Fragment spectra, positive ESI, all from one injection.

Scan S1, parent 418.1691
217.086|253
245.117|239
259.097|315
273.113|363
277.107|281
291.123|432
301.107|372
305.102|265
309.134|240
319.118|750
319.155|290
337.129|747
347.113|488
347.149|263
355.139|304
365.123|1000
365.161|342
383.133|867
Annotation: Likely formula C18H24O10 ([M+NH4]+, ion C18H28NO10+). Elutes at 3.2 min.
Assigned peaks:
  m/z 217.086 C13H13O3+
  m/z 259.097 C15H15O4+
  m/z 273.113 C16H17O4+
  m/z 277.107 C15H17O5+
  m/z 291.123 C16H19O5+
  m/z 301.107 C17H17O5+
  m/z 305.102 C16H17O6+
  m/z 309.134 C16H21O6+
  m/z 319.118 C17H19O6+ (CH9NO4 lost)
  m/z 337.129 C17H21O7+ (CH7NO3 lost)
  m/z 347.113 C18H19O7+ (H9NO3 lost)
  m/z 355.139 C17H23O8+ (CH5NO2 lost)
  m/z 365.123 C18H21O8+ (2 H2O + NH3 lost)

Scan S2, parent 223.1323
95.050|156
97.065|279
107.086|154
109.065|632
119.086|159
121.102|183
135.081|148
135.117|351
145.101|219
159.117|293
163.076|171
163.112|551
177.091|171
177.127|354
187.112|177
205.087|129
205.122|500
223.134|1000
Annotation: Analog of Rupestonic acid (C=C(C(=O)O)C1CCC(C)C2CC(=O)C(C)=C2C1); mass difference -26.0157, -C2H2. Formula C13H18O3, [M+H]+. The link is tentative. Elutes at 3.3 min.
Assigned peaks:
  m/z 95.050 C6H7O+
  m/z 97.065 C6H9O+
  m/z 107.086 C8H11+
  m/z 109.065 C7H9O+
  m/z 119.086 C9H11+
  m/z 121.102 C9H13+
  m/z 135.081 C9H11O+ (C4H8O2 lost)
  m/z 135.117 C10H15+ (C3H4O3 lost)
  m/z 145.101 C11H13+ (C2H6O3 lost)
  m/z 159.117 C12H15+ (CH2O2 + H2O lost)
  m/z 163.076 C10H11O2+ (C3H8O lost)
  m/z 163.112 C11H15O+ (C2H4O2 lost)
  m/z 177.127 C12H17O+ (CH2O2 lost)
  m/z 187.112 C13H15O+ (2 H2O lost)
  m/z 205.122 C13H17O2+ (H2O lost)
  m/z 223.134 precursor

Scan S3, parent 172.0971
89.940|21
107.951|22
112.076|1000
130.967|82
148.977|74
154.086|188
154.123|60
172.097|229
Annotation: Likely formula C8H13NO3 ([M+H]+, ion C8H14NO3+). Elutes at 2.9 min.
Assigned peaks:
  m/z 112.076 C6H10NO+ (C2H4O2 lost)
  m/z 154.086 C8H12NO2+ (H2O lost)
  m/z 172.097 precursor

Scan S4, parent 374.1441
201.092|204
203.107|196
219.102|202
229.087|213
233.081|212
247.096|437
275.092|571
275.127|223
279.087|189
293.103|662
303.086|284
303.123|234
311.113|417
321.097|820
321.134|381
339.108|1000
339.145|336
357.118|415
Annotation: Likely formula C16H20O9 ([M+NH4]+, ion C16H24NO9+). Elutes at 2.7 min.
Assigned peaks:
  m/z 201.092 C13H13O2+
  m/z 203.107 C13H15O2+
  m/z 219.102 C13H15O3+
  m/z 229.087 C14H13O3+
  m/z 233.081 C13H13O4+
  m/z 275.092 C15H15O5+ (CH9NO4 lost)
  m/z 279.087 C14H15O6+ (C2H9NO3 lost)
  m/z 293.103 C15H17O6+ (CH7NO3 lost)
  m/z 311.113 C15H19O7+ (CH5NO2 lost)
  m/z 321.097 C16H17O7+ (2 H2O + NH3 lost)
  m/z 339.108 C16H19O8+ (H2O + NH3 lost)
  m/z 357.118 C16H21O9+ (NH3 lost)

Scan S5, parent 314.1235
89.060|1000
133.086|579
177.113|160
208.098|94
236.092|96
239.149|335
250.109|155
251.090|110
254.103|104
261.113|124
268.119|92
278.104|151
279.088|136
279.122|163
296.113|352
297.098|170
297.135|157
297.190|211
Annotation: Likely formula C14H19NO7 ([M+H]+, ion C14H20NO7+). Elutes at 2.9 min.
Assigned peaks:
  m/z 89.060 C4H9O2+
  m/z 133.086 C6H13O3+
  m/z 177.113 C8H17O4+
  m/z 208.098 C11H14NO3+
  m/z 236.092 C12H14NO4+ (C2H6O3 lost)
  m/z 250.109 C13H16NO4+ (CH2O2 + H2O lost)
  m/z 254.103 C12H16NO5+ (C2H4O2 lost)
  m/z 268.119 C13H18NO5+ (CH2O2 lost)
  m/z 278.104 C14H16NO5+ (2 H2O lost)
  m/z 279.088 C14H15O6+ (H2O + NH3 lost)
  m/z 296.113 C14H18NO6+ (H2O lost)
  m/z 297.098 C14H17O7+ (NH3 lost)

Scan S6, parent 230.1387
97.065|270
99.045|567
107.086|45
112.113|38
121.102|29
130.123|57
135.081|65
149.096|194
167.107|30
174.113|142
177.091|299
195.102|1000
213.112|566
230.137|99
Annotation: The ion is C11H20NO4+. Class: Lactones. Elutes at 3.3 min.
Assigned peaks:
  m/z 97.065 C6H9O+
  m/z 99.045 C5H7O2+
  m/z 107.086 C8H11+
  m/z 135.081 C9H11O+ (C2H9NO3 lost)
  m/z 149.096 C10H13O+ (CH7NO3 lost)
  m/z 174.113 C8H16NO3+ (C3H4O lost)
  m/z 177.091 C11H13O2+ (2 H2O + NH3 lost)
  m/z 195.102 C11H15O3+ (H2O + NH3 lost)
  m/z 213.112 C11H17O4+ (NH3 lost)

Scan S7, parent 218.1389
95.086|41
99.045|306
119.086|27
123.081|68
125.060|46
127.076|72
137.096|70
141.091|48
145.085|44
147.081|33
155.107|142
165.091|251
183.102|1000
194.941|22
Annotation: Likely formula C10H16O4 ([M+NH4]+, ion C10H20NO4+). Elutes at 2.7 min.
Chance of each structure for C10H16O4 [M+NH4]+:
  0.18 6,9-dioxo-decanoic acid, CC(=O)CCC(=O)CCCCC(=O)O
  0.82 none of these
Assigned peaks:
  m/z 95.086 C7H11+
  m/z 99.045 C5H7O2+
  m/z 123.081 C8H11O+ (C2H9NO3 lost)
  m/z 125.060 C7H9O2+ (C3H11NO2 lost)
  m/z 127.076 C7H11O2+ (C3H9NO2 lost)
  m/z 137.096 C9H13O+ (CH7NO3 lost)
  m/z 141.091 C8H13O2+ (C2H7NO2 lost)
  m/z 155.107 C9H15O2+ (CH5NO2 lost)
  m/z 165.091 C10H13O2+ (2 H2O + NH3 lost)
  m/z 183.102 C10H15O3+ (H2O + NH3 lost)

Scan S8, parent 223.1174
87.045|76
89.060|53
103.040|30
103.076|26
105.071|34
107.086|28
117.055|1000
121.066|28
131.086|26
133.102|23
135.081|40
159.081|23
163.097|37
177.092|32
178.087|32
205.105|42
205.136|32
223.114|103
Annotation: Likely formula C9H18O6 ([M+H]+, ion C9H19O6+). Elutes at 2.6 min.
Assigned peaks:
  m/z 87.045 C4H7O2+
  m/z 89.060 C4H9O2+
  m/z 117.055 C5H9O3+

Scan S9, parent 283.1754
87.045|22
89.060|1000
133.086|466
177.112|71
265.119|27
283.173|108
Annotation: [M+H]+, C12H26O7, OCCOCCOCCOCCOCCOCCO, Hexaethylene glycol [level 2]. Class: Organic oxygen compounds > Organooxygen compounds. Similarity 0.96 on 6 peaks. Elutes at 2.7 min.
Assigned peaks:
  m/z 87.045 C4H7O2+
  m/z 89.060 C4H9O2+ from *CCOCCO
  m/z 133.086 C6H13O3+ from *CCOCCOCCO
  m/z 177.112 C8H17O4+ from *CCOCCOCCOCCO

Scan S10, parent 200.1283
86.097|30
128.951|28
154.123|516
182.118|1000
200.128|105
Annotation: The ion is C10H18NO3+. Elutes at 3.3 min.
Assigned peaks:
  m/z 154.123 C9H16NO+ (CH2O2 lost)
  m/z 182.118 C10H16NO2+ (H2O lost)
  m/z 200.128 precursor

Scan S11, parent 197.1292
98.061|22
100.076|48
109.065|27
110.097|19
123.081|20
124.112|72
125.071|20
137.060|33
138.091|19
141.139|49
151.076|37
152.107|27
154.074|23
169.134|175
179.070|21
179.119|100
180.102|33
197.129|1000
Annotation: Ion formula probably C10H17N2O2+. Elutes at 2.7 min.
Assigned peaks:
  m/z 98.061 C5H8NO+ (C5H9NO lost)
  m/z 100.076 C5H10NO+ (C5H7NO lost)
  m/z 109.065 C7H9O+ (C3H8N2O lost)
  m/z 110.097 C7H12N+ (C3H5NO2 lost)
  m/z 123.081 C8H11O+ (C2H6N2O lost)
  m/z 124.112 C8H14N+ (C2H3NO2 lost)
  m/z 125.071 C6H9N2O+ (C4H8O lost)
  m/z 137.060 C8H9O2+ (C2H8N2 lost)
  m/z 138.091 C8H12NO+ (C2H5NO lost)
  m/z 141.139 C8H17N2+ (C2O2 lost)
  m/z 151.076 C9H11O2+ (CH6N2 lost)
  m/z 152.107 C9H14NO+ (CH3NO lost)
  m/z 154.074 C7H10N2O2+•
  m/z 169.134 C9H17N2O+ (CO lost)
  m/z 179.119 C10H15N2O+ (H2O lost)
  m/z 180.102 C10H14NO2+ (NH3 lost)
  m/z 197.129 precursor

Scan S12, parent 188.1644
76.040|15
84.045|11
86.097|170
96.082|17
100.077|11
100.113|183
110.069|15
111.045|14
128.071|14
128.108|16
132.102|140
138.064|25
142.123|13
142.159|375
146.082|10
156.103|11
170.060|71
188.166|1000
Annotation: Likely formula C10H21NO2 ([M+H]+, ion C10H22NO2+). Class: Carboxylic acids and derivatives. Elutes at 2.9 min.
Chance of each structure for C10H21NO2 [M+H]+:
  0.36 2-(dibutylamino)acetic acid, CCCCN(CCCC)CC(=O)O
  0.64 none of these
Assigned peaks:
  m/z 76.040 C2H6NO2+
  m/z 86.097 C5H12N+
  m/z 96.082 C6H10N+ (C4H12O2 lost)
  m/z 100.113 C6H14N+ (C4H8O2 lost)
  m/z 128.108 C7H14NO+ (C3H8O lost)
  m/z 132.102 C6H14NO2+ (C4H8 lost)
  m/z 142.159 C9H20N+ (CH2O2 lost)
  m/z 188.166 precursor

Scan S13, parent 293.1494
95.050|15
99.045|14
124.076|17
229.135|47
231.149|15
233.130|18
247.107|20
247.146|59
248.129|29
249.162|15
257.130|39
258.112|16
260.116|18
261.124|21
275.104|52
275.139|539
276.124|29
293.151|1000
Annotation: The ion is C15H21N2O4+. Elutes at 2.7 min.
Assigned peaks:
  m/z 229.135 C14H17N2O+ (CH2O2 + H2O lost)
  m/z 247.146 C14H19N2O2+ (CH2O2 lost)
  m/z 248.129 C14H18NO3+ (CH3NO lost)
  m/z 257.130 C15H17N2O2+ (2 H2O lost)
  m/z 275.139 C15H19N2O3+ (H2O lost)
  m/z 276.124 C15H18NO4+ (NH3 lost)
  m/z 293.151 precursor

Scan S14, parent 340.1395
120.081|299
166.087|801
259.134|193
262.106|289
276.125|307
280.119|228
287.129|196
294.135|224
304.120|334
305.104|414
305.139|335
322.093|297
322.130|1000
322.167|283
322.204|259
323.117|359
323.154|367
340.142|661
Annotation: The ion is C16H22NO7+. Elutes at 3.1 min.
Assigned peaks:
  m/z 120.081 C8H10N+
  m/z 166.087 C9H12NO2+
  m/z 276.125 C15H18NO4+ (CH2O2 + H2O lost)
  m/z 280.119 C14H18NO5+ (C2H4O2 lost)
  m/z 294.135 C15H20NO5+ (CH2O2 lost)
  m/z 304.120 C16H18NO5+ (2 H2O lost)
  m/z 305.104 C16H17O6+ (H2O + NH3 lost)
  m/z 322.130 C16H20NO6+ (H2O lost)
  m/z 340.142 precursor

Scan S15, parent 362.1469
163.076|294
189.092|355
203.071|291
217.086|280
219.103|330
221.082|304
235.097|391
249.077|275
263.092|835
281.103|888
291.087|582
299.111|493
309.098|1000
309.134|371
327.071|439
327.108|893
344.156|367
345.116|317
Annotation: The ion is C15H24NO9+. Elutes at 2.5 min.
Assigned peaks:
  m/z 163.076 C10H11O2+
  m/z 189.092 C12H13O2+
  m/z 203.071 C12H11O3+
  m/z 217.086 C13H13O3+
  m/z 219.103 C13H15O3+
  m/z 221.082 C12H13O4+
  m/z 235.097 C13H15O4+
  m/z 249.077 C13H13O5+
  m/z 263.092 C14H15O5+ (CH9NO4 lost)
  m/z 281.103 C14H17O6+ (CH7NO3 lost)
  m/z 291.087 C15H15O6+ (H9NO3 lost)
  m/z 309.098 C15H17O7+ (2 H2O + NH3 lost)
  m/z 327.108 C15H19O8+ (H2O + NH3 lost)

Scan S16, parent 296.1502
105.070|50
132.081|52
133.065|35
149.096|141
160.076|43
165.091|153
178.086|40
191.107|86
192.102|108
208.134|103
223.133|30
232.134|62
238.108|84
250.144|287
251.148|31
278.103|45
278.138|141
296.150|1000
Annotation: Likely formula C15H21NO5 ([M+H]+, ion C15H22NO5+). Elutes at 2.8 min.
Assigned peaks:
  m/z 105.070 C8H9+
  m/z 132.081 C9H10N+
  m/z 133.065 C9H9O+
  m/z 149.096 C10H13O+
  m/z 160.076 C10H10NO+
  m/z 165.091 C10H13O2+
  m/z 178.086 C10H12NO2+
  m/z 191.107 C12H15O2+
  m/z 192.102 C11H14NO2+
  m/z 208.134 C12H18NO2+ (C3H4O3 lost)
  m/z 223.133 C13H19O3+ (C2H3NO2 lost)
  m/z 232.134 C14H18NO2+ (CH2O2 + H2O lost)
  m/z 238.108 C12H16NO4+ (C3H6O lost)
  m/z 250.144 C14H20NO3+ (CH2O2 lost)
  m/z 296.150 precursor

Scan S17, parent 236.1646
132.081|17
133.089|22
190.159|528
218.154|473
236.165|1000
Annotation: Likely formula C14H21NO2 ([M+H]+, ion C14H22NO2+). Class: Pyridines and derivatives. Elutes at 3.1 min.
Assigned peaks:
  m/z 190.159 C13H20N+ (CH2O2 lost)
  m/z 218.154 C14H20NO+ (H2O lost)
  m/z 236.165 precursor

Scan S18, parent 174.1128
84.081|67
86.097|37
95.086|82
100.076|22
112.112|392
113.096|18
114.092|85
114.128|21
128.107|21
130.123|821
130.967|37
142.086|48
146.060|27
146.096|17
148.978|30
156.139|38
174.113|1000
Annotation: The ion is C8H16NO3+. May be an in-source fragment. Elutes at 3.1 min.
Assigned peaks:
  m/z 84.081 C5H10N+ (C3H6O3 lost)
  m/z 86.097 C5H12N+ (C3H4O3 lost)
  m/z 95.086 C7H11+ (CH5NO3 lost)
  m/z 112.112 C7H14N+ (CH2O3 lost)
  m/z 114.092 C6H12NO+ (C2H4O2 lost)
  m/z 130.123 C7H16NO+ (CO2 lost)
  m/z 142.086 C7H12NO2+ (CH4O lost)
  m/z 174.113 precursor

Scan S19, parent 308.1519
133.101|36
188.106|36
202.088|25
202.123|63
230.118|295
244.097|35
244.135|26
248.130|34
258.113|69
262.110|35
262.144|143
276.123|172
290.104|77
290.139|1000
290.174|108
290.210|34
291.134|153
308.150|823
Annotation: Not annotated. Elutes at 3.1 min.

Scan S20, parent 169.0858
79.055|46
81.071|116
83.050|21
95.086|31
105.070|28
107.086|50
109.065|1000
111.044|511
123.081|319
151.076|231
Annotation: Level 3: related to the [M+H-H2O]+ ion of 3-hydroxy-4,6-nonadienoic acid, CCC=CC=CC(O)CC(=O)O, with +O (+15.9949 Da). That gives C9H13O3+. The scaffold is a hypothesis. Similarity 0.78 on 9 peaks. Elutes at 2.9 min.
Assigned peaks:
  m/z 79.055 C6H7+ (C3H6O3 lost)
  m/z 81.071 C6H9+ (C3H4O3 lost)
  m/z 83.050 C5H7O+ (C4H6O2 lost)
  m/z 105.070 C8H9+ (CH2O2 + H2O lost)
  m/z 107.086 C8H11+ (CH2O3 lost)
  m/z 109.065 C7H9O+ (C2H4O2 lost)
  m/z 111.044 C6H7O2+ (C3H6O lost)
  m/z 123.081 C8H11O+ (CH2O2 lost)
  m/z 151.076 C9H11O2+ (H2O lost)

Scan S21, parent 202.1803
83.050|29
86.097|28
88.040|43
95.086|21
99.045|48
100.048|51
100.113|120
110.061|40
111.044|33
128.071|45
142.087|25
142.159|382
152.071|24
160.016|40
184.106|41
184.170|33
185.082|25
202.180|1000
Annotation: Likely formula C11H23NO2 ([M+H]+, ion C11H24NO2+). Elutes at 2.8 min.
Assigned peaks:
  m/z 83.050 C5H7O+
  m/z 86.097 C5H12N+
  m/z 88.040 C3H6NO2+
  m/z 95.086 C7H11+
  m/z 99.045 C5H7O2+
  m/z 100.113 C6H14N+
  m/z 142.159 C9H20N+ (C2H4O2 lost)
  m/z 184.170 C11H22NO+ (H2O lost)
  m/z 202.180 precursor

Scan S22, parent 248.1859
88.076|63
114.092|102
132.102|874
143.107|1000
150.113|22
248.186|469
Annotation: The ion is C12H26NO4+. Class: Fatty Acyls. Elutes at 2.9 min.
Assigned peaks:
  m/z 88.076 C4H10NO+
  m/z 114.092 C6H12NO+
  m/z 132.102 C6H14NO2+
  m/z 143.107 C8H15O2+
  m/z 248.186 precursor

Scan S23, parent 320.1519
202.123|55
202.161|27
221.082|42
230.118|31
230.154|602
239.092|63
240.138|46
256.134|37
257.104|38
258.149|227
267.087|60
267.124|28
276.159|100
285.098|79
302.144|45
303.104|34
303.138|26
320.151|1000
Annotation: Not annotated. Elutes at 2.6 min.

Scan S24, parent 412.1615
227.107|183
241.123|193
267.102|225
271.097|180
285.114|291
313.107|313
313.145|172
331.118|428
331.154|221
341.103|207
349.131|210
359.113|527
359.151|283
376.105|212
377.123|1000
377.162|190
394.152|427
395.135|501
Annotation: The ion is C19H26NO9+. Elutes at 2.9 min.
Assigned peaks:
  m/z 227.107 C15H15O2+
  m/z 241.123 C16H17O2+
  m/z 267.102 C17H15O3+
  m/z 271.097 C16H15O4+
  m/z 285.114 C17H17O4+
  m/z 313.107 C18H17O5+ (CH9NO4 lost)
  m/z 331.118 C18H19O6+ (CH7NO3 lost)
  m/z 341.103 C19H17O6+ (H9NO3 lost)
  m/z 359.113 C19H19O7+ (2 H2O + NH3 lost)
  m/z 377.123 C19H21O8+ (H2O + NH3 lost)
  m/z 394.152 C19H24NO8+ (H2O lost)
  m/z 395.135 C19H23O9+ (NH3 lost)

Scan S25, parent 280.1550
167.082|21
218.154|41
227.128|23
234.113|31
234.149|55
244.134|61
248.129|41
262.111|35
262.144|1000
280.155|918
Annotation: The ion is C15H22NO4+. Elutes at 2.8 min.
Assigned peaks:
  m/z 218.154 C14H20NO+ (CH2O3 lost)
  m/z 234.149 C14H20NO2+ (CH2O2 lost)
  m/z 244.134 C15H18NO2+ (2 H2O lost)
  m/z 248.129 C14H18NO3+ (CH4O lost)
  m/z 262.144 C15H20NO3+ (H2O lost)
  m/z 280.155 precursor

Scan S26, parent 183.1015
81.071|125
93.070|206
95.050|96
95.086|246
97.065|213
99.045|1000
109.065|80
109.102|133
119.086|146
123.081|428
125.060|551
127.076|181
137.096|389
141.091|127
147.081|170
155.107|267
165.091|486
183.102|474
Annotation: The ion is C10H15O3+. Elutes at 2.7 min.
Assigned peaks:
  m/z 81.071 C6H9+
  m/z 93.070 C7H9+ (C3H6O3 lost)
  m/z 95.050 C6H7O+ (C4H8O2 lost)
  m/z 95.086 C7H11+ (C3H4O3 lost)
  m/z 97.065 C6H9O+ (C4H6O2 lost)
  m/z 99.045 C5H7O2+ (C5H8O lost)
  m/z 109.065 C7H9O+ (C3H6O2 lost)
  m/z 109.102 C8H13+ (C2H2O3 lost)
  m/z 119.086 C9H11+ (CH2O2 + H2O lost)
  m/z 123.081 C8H11O+ (C2H4O2 lost)
  m/z 125.060 C7H9O2+ (C3H6O lost)
  m/z 127.076 C7H11O2+ (C3H4O lost)
  m/z 137.096 C9H13O+ (CH2O2 lost)
  m/z 141.091 C8H13O2+ (C2H2O lost)
  m/z 147.081 C10H11O+ (2 H2O lost)
  m/z 155.107 C9H15O2+ (CO lost)
  m/z 165.091 C10H13O2+ (H2O lost)
  m/z 183.102 precursor

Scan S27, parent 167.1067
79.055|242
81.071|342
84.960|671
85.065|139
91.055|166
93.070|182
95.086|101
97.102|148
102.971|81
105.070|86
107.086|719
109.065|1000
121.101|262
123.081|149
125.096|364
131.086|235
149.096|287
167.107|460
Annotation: The ion is C10H15O2+. Elutes at 3.2 min.
Assigned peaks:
  m/z 79.055 C6H7+ (C4H8O2 lost)
  m/z 81.071 C6H9+ (C4H6O2 lost)
  m/z 85.065 C5H9O+ (C5H6O lost)
  m/z 91.055 C7H7+ (C3H8O2 lost)
  m/z 93.070 C7H9+ (C3H6O2 lost)
  m/z 95.086 C7H11+ (C3H4O2 lost)
  m/z 97.102 C7H13+ (C3H2O2 lost)
  m/z 105.070 C8H9+ (C2H6O2 lost)
  m/z 107.086 C8H11+ (C2H4O2 lost)
  m/z 109.065 C7H9O+ (C3H6O lost)
  m/z 121.101 C9H13+ (CH2O2 lost)
  m/z 123.081 C8H11O+ (C2H4O lost)
  m/z 125.096 C8H13O+ (C2H2O lost)
  m/z 131.086 C10H11+ (2 H2O lost)
  m/z 149.096 C10H13O+ (H2O lost)
  m/z 167.107 precursor

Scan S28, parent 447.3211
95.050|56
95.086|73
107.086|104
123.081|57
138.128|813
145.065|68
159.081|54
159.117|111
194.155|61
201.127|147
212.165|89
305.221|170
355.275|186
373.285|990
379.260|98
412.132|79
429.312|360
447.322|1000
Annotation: The ion is C26H43N2O4+. Elutes at 3.2 min.
Assigned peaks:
  m/z 95.050 C6H7O+
  m/z 95.086 C7H11+
  m/z 107.086 C8H11+
  m/z 123.081 C8H11O+
  m/z 138.128 C9H16N+
  m/z 145.065 C10H9O+
  m/z 159.081 C11H11O+
  m/z 159.117 C12H15+
  m/z 194.155 C12H20NO+
  m/z 201.127 C14H17O+
  m/z 212.165 C12H22NO2+
  m/z 355.275 C23H35N2O+ (C3H8O3 lost)
  m/z 373.285 C23H37N2O2+ (C3H6O2 lost)
  m/z 379.260 C21H35N2O4+ (C5H8 lost)
  m/z 429.312 C26H41N2O3+ (H2O lost)
  m/z 447.322 precursor

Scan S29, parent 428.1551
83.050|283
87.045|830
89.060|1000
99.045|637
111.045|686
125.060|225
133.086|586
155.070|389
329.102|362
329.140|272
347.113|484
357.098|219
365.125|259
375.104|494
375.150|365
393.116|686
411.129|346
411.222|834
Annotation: Likely formula C19H22O10 ([M+NH4]+, ion C19H26NO10+). Elutes at 2.9 min.
Assigned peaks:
  m/z 83.050 C5H7O+
  m/z 87.045 C4H7O2+
  m/z 89.060 C4H9O2+
  m/z 99.045 C5H7O2+
  m/z 111.045 C6H7O2+
  m/z 125.060 C7H9O2+
  m/z 133.086 C6H13O3+
  m/z 155.070 C8H11O3+
  m/z 329.102 C18H17O6+ (CH9NO4 lost)
  m/z 347.113 C18H19O7+ (CH7NO3 lost)
  m/z 357.098 C19H17O7+ (H9NO3 lost)
  m/z 365.125 C18H21O8+ (CH5NO2 lost)

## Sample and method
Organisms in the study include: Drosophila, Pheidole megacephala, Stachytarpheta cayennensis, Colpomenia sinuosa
Instrument: Q Exactive
Preparation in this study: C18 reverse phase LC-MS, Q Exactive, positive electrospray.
This injection: latitude and longitude as deposited: 21.64 N, 158.07 W; material: seawater dissolved organic matter; method: C18 reverse phase, positive mode, Q Exactive; extract: methanol (100%)
Study: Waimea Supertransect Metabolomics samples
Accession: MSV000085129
